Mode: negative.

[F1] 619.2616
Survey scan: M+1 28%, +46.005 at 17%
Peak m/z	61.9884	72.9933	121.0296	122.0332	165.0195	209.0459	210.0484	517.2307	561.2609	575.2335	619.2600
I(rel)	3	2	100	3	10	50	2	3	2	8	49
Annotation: No confident match or formula. tR 574 s. Collision energy 30.

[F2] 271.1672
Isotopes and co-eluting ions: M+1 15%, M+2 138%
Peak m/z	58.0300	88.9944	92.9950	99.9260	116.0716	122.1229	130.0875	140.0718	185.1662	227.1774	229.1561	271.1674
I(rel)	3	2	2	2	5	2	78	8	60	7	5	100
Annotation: C13H23N2O4-; most likely C13H24N2O4 as [M-H]-. No structure assigned. tR 520 s. Collision energy 30.

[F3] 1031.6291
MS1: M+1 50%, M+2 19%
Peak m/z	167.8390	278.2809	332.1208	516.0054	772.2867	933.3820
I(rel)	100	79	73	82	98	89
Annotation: Not annotated. tR 516 s. Collision energy 30.

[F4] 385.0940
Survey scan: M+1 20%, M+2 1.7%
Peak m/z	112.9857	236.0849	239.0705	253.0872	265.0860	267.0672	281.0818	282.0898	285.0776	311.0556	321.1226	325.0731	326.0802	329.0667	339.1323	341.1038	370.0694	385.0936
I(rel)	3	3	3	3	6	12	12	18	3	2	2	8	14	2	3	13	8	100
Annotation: The ion is C20H17O8-. tR 528 s. Collision energy 30.

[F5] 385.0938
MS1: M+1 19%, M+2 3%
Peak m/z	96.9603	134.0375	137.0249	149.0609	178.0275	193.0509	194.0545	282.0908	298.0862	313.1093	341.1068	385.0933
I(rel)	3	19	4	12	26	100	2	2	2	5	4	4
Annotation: Fragments: 193.0509 C10H9O4-, 149.0609 C9H9O2-. C20H17O8-; most likely C20H18O8 as [M-H]-. No structure assigned. tR 565 s. Collision energy 30.
Chance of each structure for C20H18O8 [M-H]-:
- COc1cc(C=C(Oc2ccc(C=CC(=O)O)cc2OC)C(=O)O)ccc1O: 19%
- COc1ccc(C=C(Oc2ccc(C=CC(=O)O)cc2OC)C(=O)O)cc1O: 5%
- other: 76%

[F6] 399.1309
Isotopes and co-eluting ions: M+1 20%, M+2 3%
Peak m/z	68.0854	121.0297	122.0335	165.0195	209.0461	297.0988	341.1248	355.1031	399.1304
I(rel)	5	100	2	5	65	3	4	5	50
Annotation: C18H23O10-; most likely C18H24O10 as [M-H]-. No structure assigned. tR 516 s. Collision energy 30.
Chance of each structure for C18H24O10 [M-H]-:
- O=C(O)COCCOCCOCCOC(=O)c1ccc(C(=O)OCCO)cc1 (in silico): 17%
- other: 83%

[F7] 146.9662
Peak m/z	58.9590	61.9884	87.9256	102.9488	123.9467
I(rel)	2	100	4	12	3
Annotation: No confident match or formula. tR 575 s. Collision energy 30.

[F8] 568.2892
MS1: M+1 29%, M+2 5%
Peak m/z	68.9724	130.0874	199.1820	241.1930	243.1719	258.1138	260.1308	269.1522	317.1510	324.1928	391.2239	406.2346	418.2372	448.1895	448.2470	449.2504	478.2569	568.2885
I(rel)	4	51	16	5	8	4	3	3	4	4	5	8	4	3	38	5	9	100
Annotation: C27H42N3O10-; most likely C27H43N3O10 as [M-H]-. No structure assigned. tR 519 s. Collision energy 30.

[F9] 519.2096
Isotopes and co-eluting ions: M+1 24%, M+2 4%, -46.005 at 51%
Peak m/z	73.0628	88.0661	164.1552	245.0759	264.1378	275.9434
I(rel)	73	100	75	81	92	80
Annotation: Not annotated. tR 531 s. Collision energy 30.

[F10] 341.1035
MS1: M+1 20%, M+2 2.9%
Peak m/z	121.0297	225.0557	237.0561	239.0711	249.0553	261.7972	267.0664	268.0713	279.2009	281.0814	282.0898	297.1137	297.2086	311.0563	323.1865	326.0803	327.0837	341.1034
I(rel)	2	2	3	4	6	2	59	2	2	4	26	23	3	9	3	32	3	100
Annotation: The ion is C19H17O6-. Likely class: Stilbenes. tR 574 s. Collision energy 30.

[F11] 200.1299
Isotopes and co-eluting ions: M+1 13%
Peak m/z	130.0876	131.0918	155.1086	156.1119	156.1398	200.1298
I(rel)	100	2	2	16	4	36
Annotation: C10H18NO3-; most likely C10H19NO3 as [M-H]-. No structure assigned. tR 534 s. Collision energy 30.
Chance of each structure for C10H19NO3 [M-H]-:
- C4:0 N-Acyl Leucine, CCCC(=O)NC(CC(C)C)C(=O)O: 26%
- N-butyryl-isoleucine, CCCC(=O)NC(C(=O)O)C(C)CC: 5%
- other: 69%

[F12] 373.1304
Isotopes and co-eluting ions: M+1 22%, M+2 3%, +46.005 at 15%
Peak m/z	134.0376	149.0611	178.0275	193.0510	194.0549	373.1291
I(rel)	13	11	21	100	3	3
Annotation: C20H21O7-; most likely C20H22O7 as [M-H]-. No structure assigned. tR 556 s. Collision energy 30.

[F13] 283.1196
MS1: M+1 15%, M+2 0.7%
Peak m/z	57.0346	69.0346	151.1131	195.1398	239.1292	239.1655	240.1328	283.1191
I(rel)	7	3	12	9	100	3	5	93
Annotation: C14H19O6-; most likely C14H20O6 as [M-H]-. No structure assigned. tR 533 s. Collision energy 30.
Chance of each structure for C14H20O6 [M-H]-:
- Cc1c(CCCC(C)O)oc(CCC(=O)O)c1C(=O)O: 19%
- CC1OC1C1(C(=O)O)CCCCC1(C(=O)O)C1OC1C: 5%
- other: 76%

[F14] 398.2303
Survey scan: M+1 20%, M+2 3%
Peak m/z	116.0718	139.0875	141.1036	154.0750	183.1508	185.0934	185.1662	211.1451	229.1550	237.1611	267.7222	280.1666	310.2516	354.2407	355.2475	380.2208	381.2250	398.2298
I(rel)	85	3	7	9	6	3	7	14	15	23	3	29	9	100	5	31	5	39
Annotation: The ion is C19H32N3O6-. tR 576 s. Collision energy 30.
Chance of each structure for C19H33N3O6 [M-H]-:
- CNCC1CCC(C(=O)NC(CCC(=O)NC(C)CCC(=O)O)C(=O)O)CC1: 16%
- other: 84%

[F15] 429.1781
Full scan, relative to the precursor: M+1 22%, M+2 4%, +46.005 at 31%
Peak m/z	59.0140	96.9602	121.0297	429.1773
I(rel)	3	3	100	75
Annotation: C20H29O10-; most likely C20H30O10 as [M-H]-. No structure assigned. Likely class: Benzene and substituted derivatives. tR 516 s. Collision energy 30.
Chance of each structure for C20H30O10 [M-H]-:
- O=C(O)c1ccc(C(=O)OCCOCCOCCOCCOCCOCCO)cc1 (in silico): 15%
- O=C(O)c1cccc(C(=O)OCCOCCOCCOCCOCCOCCO)c1 (in silico): 3%
- other: 82%

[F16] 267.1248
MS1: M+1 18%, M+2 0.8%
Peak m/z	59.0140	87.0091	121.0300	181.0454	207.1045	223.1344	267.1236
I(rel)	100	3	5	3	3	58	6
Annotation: C14H19O5-; most likely C14H20O5 as [M-H]-. No structure assigned. tR 549 s. Collision energy 30.

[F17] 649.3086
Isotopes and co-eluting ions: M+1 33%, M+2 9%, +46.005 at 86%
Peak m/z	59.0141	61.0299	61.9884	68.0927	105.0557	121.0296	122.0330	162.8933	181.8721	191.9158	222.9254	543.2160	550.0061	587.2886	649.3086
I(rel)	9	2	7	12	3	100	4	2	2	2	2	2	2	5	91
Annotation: Not annotated. tR 570 s. Collision energy 30.

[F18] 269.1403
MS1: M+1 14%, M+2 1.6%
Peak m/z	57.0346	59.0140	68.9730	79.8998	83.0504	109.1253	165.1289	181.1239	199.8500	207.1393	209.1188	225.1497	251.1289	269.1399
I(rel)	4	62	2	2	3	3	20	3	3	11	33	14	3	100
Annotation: The ion is C14H21O5-. tR 564 s. Collision energy 30.

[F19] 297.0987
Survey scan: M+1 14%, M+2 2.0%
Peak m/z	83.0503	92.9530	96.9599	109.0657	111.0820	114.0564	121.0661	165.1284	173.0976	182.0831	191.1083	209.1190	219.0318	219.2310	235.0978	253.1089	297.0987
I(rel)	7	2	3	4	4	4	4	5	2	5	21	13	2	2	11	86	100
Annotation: C14H17O7-; most likely C14H18O7 as [M-H]-. No structure assigned. tR 532 s. Collision energy 30.

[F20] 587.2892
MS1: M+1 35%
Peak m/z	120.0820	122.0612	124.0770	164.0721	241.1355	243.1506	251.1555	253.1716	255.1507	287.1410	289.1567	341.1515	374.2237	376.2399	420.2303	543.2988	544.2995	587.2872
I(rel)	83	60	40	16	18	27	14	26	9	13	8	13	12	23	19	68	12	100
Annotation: C33H39N4O6-; most likely C33H40N4O6 as [M-H]-. No structure assigned. tR 566 s. Collision energy 30.
Chance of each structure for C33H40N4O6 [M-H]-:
- C=CC1=C(C)C(CC2=NC(=Cc3[nH]c(CC4NC(=O)C(C)=C4CC)c(C)c3CCC(=O)O)C(CCC(=O)O)=C2C)NC1=O: 30%
- C=CC1=C(C)C(=O)NC1Cc1[nH]c(Cc2[nH]c3c(c2C)C(=O)CC3=C2NC(C(=O)O)C(C)C2CCC(=O)O)c(CC)c1C: 7%
- other: 63%

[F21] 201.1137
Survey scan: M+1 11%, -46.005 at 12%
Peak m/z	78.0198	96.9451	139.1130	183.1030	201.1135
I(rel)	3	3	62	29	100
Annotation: The ion is C10H17O4-. tR 568 s. Collision energy 30.

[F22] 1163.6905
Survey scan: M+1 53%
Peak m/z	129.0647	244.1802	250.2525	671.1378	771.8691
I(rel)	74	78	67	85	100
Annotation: Not annotated. tR 537 s. Collision energy 30.

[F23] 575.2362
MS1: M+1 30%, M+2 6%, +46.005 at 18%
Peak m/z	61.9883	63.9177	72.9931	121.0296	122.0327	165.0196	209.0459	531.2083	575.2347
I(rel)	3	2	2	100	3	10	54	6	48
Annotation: C26H39O14-; most likely C26H40O14 as [M-H]-. No structure assigned. tR 564 s. Collision energy 30.

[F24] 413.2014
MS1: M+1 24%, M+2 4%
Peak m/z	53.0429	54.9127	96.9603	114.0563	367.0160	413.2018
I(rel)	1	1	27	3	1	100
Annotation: Unknown. tR 518 s. Collision energy 30.

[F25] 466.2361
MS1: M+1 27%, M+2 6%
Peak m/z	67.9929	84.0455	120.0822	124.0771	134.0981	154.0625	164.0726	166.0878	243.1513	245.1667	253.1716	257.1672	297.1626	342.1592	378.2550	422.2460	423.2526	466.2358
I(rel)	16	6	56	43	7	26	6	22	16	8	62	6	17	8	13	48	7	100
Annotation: C26H32N3O5-; most likely C26H33N3O5 as [M-H]-. No structure assigned. tR 524 s. Collision energy 30.

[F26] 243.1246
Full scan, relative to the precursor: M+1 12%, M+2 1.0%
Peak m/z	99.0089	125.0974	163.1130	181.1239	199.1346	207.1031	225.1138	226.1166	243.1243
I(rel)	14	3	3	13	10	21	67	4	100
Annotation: Putatively 4-Oxododecanedioic acid (C12H20O5, [M-H]-): O=C(O)CCCCCCCC(=O)CCC(=O)O Regioisomers cannot be ruled out by MS2. tR 535 s. Collision energy 30.

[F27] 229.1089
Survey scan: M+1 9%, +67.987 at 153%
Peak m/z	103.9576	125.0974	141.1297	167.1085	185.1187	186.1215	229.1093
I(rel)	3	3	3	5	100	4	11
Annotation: C11H17O5-; most likely C11H18O5 as [M-H]-. No structure assigned. tR 539 s. Collision energy 30.

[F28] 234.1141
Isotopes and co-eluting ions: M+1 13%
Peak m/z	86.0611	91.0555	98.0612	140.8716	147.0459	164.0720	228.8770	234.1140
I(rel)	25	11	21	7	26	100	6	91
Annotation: The ion is C13H16NO3-. Likely class: Carboxylic acids and derivatives. tR 568 s. Collision energy 30.

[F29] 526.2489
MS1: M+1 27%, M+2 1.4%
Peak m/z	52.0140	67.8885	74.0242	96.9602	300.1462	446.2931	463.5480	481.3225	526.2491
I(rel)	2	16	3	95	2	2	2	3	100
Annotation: C26H40NO8S-; most likely C26H41NO8S as [M-H]-. No structure assigned. tR 576 s. Collision energy 30.
Chance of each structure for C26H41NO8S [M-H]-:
- CC(CCC(=O)NCC(=O)O)C1CCC2C3C(O)C=C4CC(OS(=O)(=O)O)CCC4(C)C3CCC12C: 22%
- other: 78%

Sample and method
Acquired on: Thermo Scientific Q Exactive Plus
